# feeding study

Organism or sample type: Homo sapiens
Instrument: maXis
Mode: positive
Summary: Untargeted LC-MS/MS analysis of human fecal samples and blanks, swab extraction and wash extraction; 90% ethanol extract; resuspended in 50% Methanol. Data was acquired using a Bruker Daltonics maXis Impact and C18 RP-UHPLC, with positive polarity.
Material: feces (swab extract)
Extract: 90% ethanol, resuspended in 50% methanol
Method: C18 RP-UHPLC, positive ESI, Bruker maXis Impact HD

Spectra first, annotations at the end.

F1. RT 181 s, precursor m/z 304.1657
strong (>30%): 125.024 [C6H5O3+] 131.065 132.081 [C9H10N+] 144.080 [C10H10N+] 159.092 [C10H11N2+] 188.070 [C11H10NO2+]
medium (5-30%): 97.029 [C5H5O2+] 130.065 [C9H8N+] 146.061 [C9H8NO+] 160.094 170.060 [C11H8NO+] 228.166 246.171 287.141 [C16H19N2O3+]
F2. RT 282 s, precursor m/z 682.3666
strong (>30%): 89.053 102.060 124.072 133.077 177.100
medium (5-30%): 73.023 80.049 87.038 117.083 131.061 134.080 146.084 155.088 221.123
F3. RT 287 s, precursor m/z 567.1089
strong (>30%): 89.062 102.070 [C5H9FN+] 124.083 133.089 177.116
medium (5-30%): 73.030 [C3H5O2+] 80.056 87.046 131.074 134.092 146.097 155.103
weak (<5%): 111.075 221.143
F4. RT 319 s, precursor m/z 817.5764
strong (>30%): 355.261 [C24H35O2+] 373.271 [C24H37O3+]
medium (5-30%): 356.264 374.275
weak (<5%): 245.152 337.250 [C24H33O+] 357.267 375.277
F5. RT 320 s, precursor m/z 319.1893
strong (>30%): 165.090 [C10H13O2+] 203.106 [C13H15O2+]
medium (5-30%): 137.095 [C9H13O+] 149.096 [C10H13O+] 166.093 175.110 [C12H15O+] 177.091 [C11H13O2+] 189.090 [C12H13O2+] 191.107 [C12H15O2+] 199.110 [C14H15O+] 204.107 217.119 283.168 [C19H23O2+] 301.180 [C19H25O3+]
F6. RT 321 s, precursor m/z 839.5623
strong (>30%): 355.262 431.276
medium (5-30%): 89.059 102.067 124.079 129.090 [C7H13O2+] 133.085 166.088 177.112 356.266 373.272 374.277 432.280 449.286
F7. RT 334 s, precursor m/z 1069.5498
strong (>30%): 423.358 [C30H47O+] 424.363
medium (5-30%): 127.038 [C6H7O3+] 145.048 [C6H9O4+] 147.065 [C6H11O4+] 177.161 203.179 [C15H23+] 217.195 [C16H25+] 405.349 [C30H45+] 406.353 441.369 [C30H49O2+] 567.401 581.379 599.391 [C36H55O7+]
F8. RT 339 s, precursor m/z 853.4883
strong (>30%): 127.038 [C6H7O3+] 175.059 [C7H11O5+] 187.059 [C8H11O5+] 205.069 [C8H13O6+]
medium (5-30%): 85.028 [C4H5O2+] 97.027 [C5H5O2+] 109.028 [C6H5O2+] 139.038 [C7H7O3+] 145.049 [C6H9O4+] 157.048 [C7H9O4+] 169.048 [C8H9O4+] 176.062 206.073 379.121
F9. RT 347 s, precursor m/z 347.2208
strong (>30%): 165.090 [C10H13O2+] 203.106 [C13H15O2+]
medium (5-30%): 149.095 [C10H13O+] 151.075 [C9H11O2+] 159.117 [C12H15+] 166.096 175.111 [C12H15O+] 177.090 [C11H13O2+] 187.109 [C13H15O+] 191.107 [C12H15O2+] 204.111 205.122 [C13H17O2+] 217.120 [C14H17O2+] 296.174
F10. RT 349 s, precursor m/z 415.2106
strong (>30%): 119.085
medium (5-30%): 107.085 [C8H11+] 109.100 120.089 121.101 [C9H13+] 123.081 [C8H11O+] 135.080 [C9H11O+] 413.301
weak (<5%): 91.053 95.084 145.101 147.116 209.079 412.306
F11. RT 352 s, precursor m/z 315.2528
strong (>30%): 79.054 [C6H7+] 81.069 [C6H9+] 93.070 [C7H9+] 95.085 [C7H11+] 107.085 [C8H11+] 109.101 [C8H13+] 121.101 [C9H13+] 125.095 [C8H13O+] 133.100 [C10H13+] 135.117 [C10H15+] 139.112 [C9H15O+] 147.117 [C11H15+] 149.131 [C11H17+] 279.231 [C18H31O2+]
F12. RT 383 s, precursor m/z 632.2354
strong (>30%): 177.094 468.182
medium (5-30%): 145.067 [C7H10FO2+] 178.098 179.110 190.103 [C12H13FN+] 278.079 292.094 294.093 469.185 470.180 471.182 614.224 [C29H33FN5O9+] 616.223
F13. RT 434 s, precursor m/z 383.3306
strong (>30%): 107.084 [C8H11+] 121.100 [C9H13+] 161.133 [C12H17+] 163.148 [C12H19+] 175.148 [C13H19+] 215.180 [C16H23+] 365.322 [C27H41+]
medium (5-30%): 95.086 [C7H11+] 109.101 [C8H13+] 133.101 [C10H13+] 135.116 [C10H15+] 149.133 [C11H17+] 177.164 [C13H21+] 189.163 [C14H21+]
F14. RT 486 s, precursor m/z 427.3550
strong (>30%): 165.090 [C10H13O2+]
medium (5-30%): 121.100 [C9H13+] 123.042 123.079 [C8H11O+] 135.079 [C9H11O+] 137.095 [C9H13O+] 149.096 [C10H13O+] 163.109 166.094 177.090 [C11H13O2+] 191.105 [C12H15O2+] 203.107 [C13H15O2+] 205.121 [C13H17O2+] 237.109

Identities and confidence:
F1 (304.1657): C16H22N3O3+; most likely C16H21N3O3 as [M+H]+. No structure assigned. Class: Carboxylic acids and derivatives.
Chance of each structure for C16H21N3O3 [M+H]+: tryptophylvaline, CC(C)C(NC(=O)C(N)Cc1c[nH]c2ccccc12)C(=O)O (45%); Val-trp, CC(C)C(N)C(=O)NC(Cc1c[nH]c2ccccc12)C(=O)O (8%); something else (47%)
F2 (682.3666): No annotation.
F3 (567.1089): Level 4: C24H18F2N8O5P+.
F4 (817.5764): Ion formula probably C48H81O10+.
F5 (319.1893): C19H27O4+; most likely C19H26O4 as [M+H]+. No structure assigned.
F6 (839.5623): Ion formula C48H80NaO10+; adduct and structure open. Class: Steroids and steroid derivatives.
F7 (1069.5498): Soyasaponin bg, CC1=C(O)C(=O)CC(OC2CC(C)(C)CC3C4=CCC5C6(C)CCC(OC7OC(C(=O)O)C(O)C(O)C7OC7OC(CO)C(O)C(O)C7OC7OC(C)C(O)C(O)C7O)C(C)(CO)C6CCC5(C)C4(C)CCC23C)O1 or a close isomer (C54H84O21, [M+H]+).
Chance of each structure for C54H84O21 [M+H]+: Soyasaponin bg, CC1=C(O)C(=O)CC(OC2CC(C)(C)CC3C4=CCC5C6(C)CCC(OC7OC(C(=O)O)C(O)C(O)C7OC7OC(CO)C(O)C(O)C7OC7OC(C)C(O)C(O)C7O)C(C)(CO)C6CCC5(C)C4(C)CCC23C)O1 (50%); something else (50%)
F8 (853.4883): Ion formula C45H73O15+; adduct and structure open.
F9 (347.2208): C21H31O4+; most likely C21H30O4 as [M+H]+. No structure assigned.
Chance of each structure for C21H30O4 [M+H]+: Cc1c(C)c2c(c(C)c1O)C=CC(C)(CCCC(C)CCC(=O)O)O2 (in silico) (13%); something else (87%)
F10 (415.2106): Ion formula probably C22H32NaO6+.
Chance of each structure for C22H32O6 [M+Na]+: CC(=O)OC1(C)C(OC(=O)C2(C)OC2C)CCC2(C)CC(=O)C(=C(C)C)CC21 (24%); something else (76%)
F11 (315.2528): C18H35O4+; most likely C18H34O4 as [M+H]+. No structure assigned.
Chance of each structure for C18H34O4 [M+H]+: 18-hydroxy-(9,10)-epoxy-octadecanoate, O=C(O)CCCCCCCC1OC1CCCCCCCCO (11%); something else (89%)
F12 (632.2354): C29H35FN5O10+ fits the precursor and fragments; [M+H]+ of C29H34FN5O10. Structure not assigned.
F13 (383.3306): Ion formula C27H43O+; adduct and structure open. Class: Steroids and steroid derivatives.
F14 (427.3550): Ion formula C29H47O2+; adduct and structure open. Class: Prenol lipids.
Chance of each structure for C29H46O2 [M+H]+: CC(C)=CCCC(C)=CCCC(C)CCCC1(C)CCc2c(C)c(O)c(C)c(C)c2O1 (29%); something else (71%)
